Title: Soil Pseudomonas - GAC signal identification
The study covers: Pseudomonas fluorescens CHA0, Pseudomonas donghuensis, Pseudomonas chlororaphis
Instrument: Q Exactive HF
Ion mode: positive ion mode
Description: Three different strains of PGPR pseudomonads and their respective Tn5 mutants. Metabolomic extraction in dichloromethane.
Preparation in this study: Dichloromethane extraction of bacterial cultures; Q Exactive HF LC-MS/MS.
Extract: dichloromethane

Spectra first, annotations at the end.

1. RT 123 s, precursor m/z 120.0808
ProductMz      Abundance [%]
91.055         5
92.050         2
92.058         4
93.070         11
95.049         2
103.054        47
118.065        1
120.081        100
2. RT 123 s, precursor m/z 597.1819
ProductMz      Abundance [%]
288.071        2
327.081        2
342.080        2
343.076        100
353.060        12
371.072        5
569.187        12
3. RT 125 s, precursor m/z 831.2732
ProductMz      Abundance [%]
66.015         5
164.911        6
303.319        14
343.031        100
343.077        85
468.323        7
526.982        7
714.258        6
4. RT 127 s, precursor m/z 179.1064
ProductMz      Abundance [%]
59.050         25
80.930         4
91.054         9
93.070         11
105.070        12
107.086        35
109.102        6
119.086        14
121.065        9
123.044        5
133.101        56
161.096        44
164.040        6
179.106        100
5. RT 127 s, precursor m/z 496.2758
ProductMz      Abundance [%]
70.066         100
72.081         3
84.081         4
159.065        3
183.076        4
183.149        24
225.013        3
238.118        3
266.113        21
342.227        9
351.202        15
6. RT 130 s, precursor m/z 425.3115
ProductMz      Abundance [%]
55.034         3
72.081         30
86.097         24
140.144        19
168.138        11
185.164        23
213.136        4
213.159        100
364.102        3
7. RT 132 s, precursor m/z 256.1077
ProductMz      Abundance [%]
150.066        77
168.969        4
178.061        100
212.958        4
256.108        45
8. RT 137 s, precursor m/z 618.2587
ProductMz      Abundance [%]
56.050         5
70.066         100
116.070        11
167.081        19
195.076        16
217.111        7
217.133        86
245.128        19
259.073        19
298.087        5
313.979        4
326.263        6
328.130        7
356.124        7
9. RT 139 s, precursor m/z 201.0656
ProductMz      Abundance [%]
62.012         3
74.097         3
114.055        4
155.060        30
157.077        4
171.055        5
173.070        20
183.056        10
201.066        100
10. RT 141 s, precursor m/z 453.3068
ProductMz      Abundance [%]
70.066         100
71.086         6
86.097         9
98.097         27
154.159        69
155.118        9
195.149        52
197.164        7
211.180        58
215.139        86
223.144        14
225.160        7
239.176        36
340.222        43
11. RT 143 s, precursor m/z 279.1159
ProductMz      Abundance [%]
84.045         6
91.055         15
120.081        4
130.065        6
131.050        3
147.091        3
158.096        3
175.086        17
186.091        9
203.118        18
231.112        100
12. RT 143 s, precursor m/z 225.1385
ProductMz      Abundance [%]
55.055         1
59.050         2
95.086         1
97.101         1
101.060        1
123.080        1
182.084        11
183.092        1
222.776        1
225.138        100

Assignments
1 (120.0808): Composition C8H10N+; not identified further. Likely class: Organonitrogen compounds.
Peak assignments: m/z 91.055 C7H7+ loss of CH3N; m/z 92.050 C6H6N+ loss of C2H4; m/z 93.070 C7H9+ loss of HCN; m/z 103.054 C8H7+ loss of NH3; m/z 120.081 precursor
2 (597.1819): Not annotated.
3 (831.2732): No confident match or formula.
4 (179.1064): Composition C11H15O2+; not identified further.
Peak assignments: m/z 59.050 C3H7O+; m/z 91.054 C7H7+ loss of C4H8O2; m/z 93.070 C7H9+ loss of C4H6O2; m/z 105.070 C8H9+ loss of C3H6O2; m/z 107.086 C8H11+ loss of C3H4O2; m/z 109.102 C8H13+ loss of C3H2O2; m/z 119.086 C9H11+ loss of C2H4O2; m/z 121.065 C8H9O+ loss of C3H6O; m/z 123.044 C7H7O2+ loss of C4H8; m/z 133.101 C10H13+ loss of CH2O2; m/z 161.096 C11H13O+ loss of H2O; m/z 179.106 precursor
5 (496.2758): Likely formula C23H37N5O7 ([M+H]+, ion C23H38N5O7+). Likely class: Polypeptides.
Peak assignments: m/z 70.066 C4H8N+; m/z 84.081 C5H10N+; m/z 183.076 C8H11N2O3+; m/z 183.149 C10H19N2O+; m/z 342.227 C18H32NO5+
Possible structures for C23H37N5O7 [M+H]+ (probability): CCC(C)C(NC(=O)C1CCCN1C(=O)CNC(=O)C1CCC(=O)N1)C(=O)NC(C(=O)O)C(C)C (in silico) (8%); CC(C)CC(NC(=O)C1CCCN1C(=O)CNC(=O)C1CCC(=O)N1)C(=O)NC(C(=O)O)C(C)C (in silico) (6%); something else (86%)
6 (425.3115): Composition C22H41N4O4+; not identified further. Likely class: Carboxylic acids and derivatives.
Peak assignments: m/z 72.081 C4H10N+; m/z 86.097 C5H12N+; m/z 140.144 C9H18N+; m/z 168.138 C10H18NO+; m/z 185.164 C10H21N2O+; m/z 213.159 C11H21N2O2+
7 (256.1077): Likely formula C14H13N3O2 ([M+H]+, ion C14H14N3O2+).
Peak assignments: m/z 150.066 C7H8N3O+; m/z 178.061 C8H8N3O2+ loss of C6H6; m/z 256.108 precursor
8 (618.2587): Likely formula C29H39N5O8S ([M+H]+, ion C29H40N5O8S+). Likely class: Polypeptides.
Peak assignments: m/z 56.050 C3H6N+; m/z 70.066 C4H8N+; m/z 116.070 C5H10NO2+; m/z 217.111 C8H17N4OS+; m/z 217.133 C13H17N2O+; m/z 245.128 C12H15N5O+•
Possible structures for C29H39N5O8S [M+H]+ (probability): CS(=O)CCC(NC(=O)C1CCC(=O)N1)C(=O)N1CCCC1C(=O)NC(Cc1ccccc1)C(=O)N1CCCC1C(=O)O (in silico) (15%); something else (85%)
9 (201.0656): Composition C11H9N2O2+; not identified further.
Peak assignments: m/z 155.060 C10H7N2+ loss of CH2O2; m/z 157.077 C10H9N2+ loss of CO2; m/z 171.055 C10H7N2O+ loss of CH2O; m/z 173.070 C10H9N2O+ loss of CO; m/z 183.056 C11H7N2O+ loss of H2O; m/z 201.066 precursor
10 (453.3068): Likely formula C23H40N4O5 ([M+H]+, ion C23H41N4O5+).
Peak assignments: m/z 70.066 C4H8N+; m/z 71.086 C5H11+; m/z 86.097 C5H12N+; m/z 98.097 C6H12N+; m/z 154.159 C10H20N+; m/z 155.118 C8H15N2O+; m/z 195.149 C11H19N2O+; m/z 197.164 C11H21N2O+; m/z 211.180 C12H23N2O+; m/z 215.139 C10H19N2O3+; m/z 223.144 C12H19N2O2+; m/z 225.160 C12H21N2O2+; m/z 239.176 C13H23N2O2+
11 (279.1159): Likely formula C14H18N2O2S ([M+H]+, ion C14H19N2O2S+). Likely class: Carboxylic acids and derivatives.
Peak assignments: m/z 84.045 C4H6NO+; m/z 91.055 C7H7+; m/z 120.081 C8H10N+; m/z 130.065 C9H8N+; m/z 175.086 C10H11N2O+; m/z 186.091 C12H12NO+ loss of C2H7NOS; m/z 203.118 C12H15N2O+ loss of C2H4OS; m/z 231.112 C13H15N2O2+ loss of CH4S
Possible structures for C14H18N2O2S [M+H]+ (probability): 3-benzyl-6-(2-methylsulfanylethyl)piperazine-2,5-dione, CSCCC1NC(=O)C(Cc2ccccc2)NC1=O (in silico) (21%); something else (79%)
12 (225.1385): Likely formula C15H16N2 ([M+H]+, ion C15H17N2+).
Peak assignments: m/z 55.055 C4H7+; m/z 95.086 C7H11+; m/z 97.101 C7H13+; m/z 182.084 C12H10N2+•; m/z 183.092 C12H11N2+ loss of C3H6; m/z 225.138 precursor
Possible structures for C15H16N2 [M+H]+ (probability): 1-butyl-9H-pyrido[3,4-b]indole, CCCCc1nccc2c1[nH]c1ccccc12 (22%); 1-(2-methylpropyl)-9H-pyrido[3,4-b]indole, CC(C)Cc1nccc2c1[nH]c1ccccc12 (17%); Marinoquinoline B, CC(C)Cc1nc2ccccc2c2cc[nH]c12 (6%); something else (55%)
